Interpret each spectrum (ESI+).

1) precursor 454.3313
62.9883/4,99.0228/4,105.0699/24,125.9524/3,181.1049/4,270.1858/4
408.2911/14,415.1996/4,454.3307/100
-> Ion formula C29H44NO3+; adduct and structure open. (p = 0.91). RT = 8.5 min.
Peak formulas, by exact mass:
105.0699: C8H9+
270.1858: C18H24NO+ (C11H20O2 lost)
408.2911: C27H38NO2+ (C2H6O lost)
454.3307: precursor

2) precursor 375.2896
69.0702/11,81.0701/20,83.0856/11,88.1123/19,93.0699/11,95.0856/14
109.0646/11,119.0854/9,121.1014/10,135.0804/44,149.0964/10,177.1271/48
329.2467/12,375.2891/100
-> Ion formula C24H39O3+; adduct and structure open. (p = 0.96). RT = 8.5 min.
Peak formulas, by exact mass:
69.0702: C5H9+
81.0701: C6H9+
83.0856: C6H11+
93.0699: C7H9+
95.0856: C7H11+
109.0646: C7H9O+
119.0854: C9H11+
121.1014: C9H13+
135.0804: C9H11O+
149.0964: C10H13O+
177.1271: C12H17O+ (C12H22O2 lost)
329.2467: C22H33O2+ (C2H6O lost)
375.2891: precursor

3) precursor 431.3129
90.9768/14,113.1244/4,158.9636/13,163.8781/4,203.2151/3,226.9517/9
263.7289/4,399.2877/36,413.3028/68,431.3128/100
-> Ion formula C25H44NaO4+; adduct and structure open. This ion alone may not settle the call. (p = 0.95). RT = 8.6 min.
Peak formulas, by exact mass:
399.2877: C24H40NaO3+ (CH4O lost)
413.3028: C25H42NaO3+ (H2O lost)
431.3128: precursor

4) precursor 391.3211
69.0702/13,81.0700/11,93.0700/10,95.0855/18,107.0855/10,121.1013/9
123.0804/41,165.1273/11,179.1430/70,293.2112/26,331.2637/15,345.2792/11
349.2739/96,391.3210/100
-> Ion formula probably C25H43O3+. (p = 0.70). RT = 8.6 min.
Peak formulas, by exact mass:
69.0702: C5H9+
81.0700: C6H9+
93.0700: C7H9+
95.0855: C7H11+
107.0855: C8H11+
121.1013: C9H13+
123.0804: C8H11O+
165.1273: C11H17O+
179.1430: C12H19O+
293.2112: C18H29O3+ (C7H14 lost)
331.2637: C22H35O2+ (C3H8O lost)
345.2792: C23H37O2+ (C2H6O lost)
349.2739: C22H37O3+ (C3H6 lost)
391.3210: precursor

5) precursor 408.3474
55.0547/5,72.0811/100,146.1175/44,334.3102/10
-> Likely formula C25H45NO3 ([M+H]+, ion C25H46NO3+). Likely class: Carboxylic acids and derivatives. (p = 0.93). RT = 8.6 min.
Structure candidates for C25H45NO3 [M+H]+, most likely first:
CCCCCCCCCCCCCC=CC=CC(=O)NC(C(=O)OCC)C(C)C (in silico), p=0.12
not listed, p=0.88
Peak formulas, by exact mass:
55.0547: C4H7+
72.0811: C4H10N+
146.1175: C7H16NO2+
334.3102: C22H40NO+ (C3H6O2 lost)

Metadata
Source given for the study: environmental samples
Mass spectrometer: Q Exactive
Run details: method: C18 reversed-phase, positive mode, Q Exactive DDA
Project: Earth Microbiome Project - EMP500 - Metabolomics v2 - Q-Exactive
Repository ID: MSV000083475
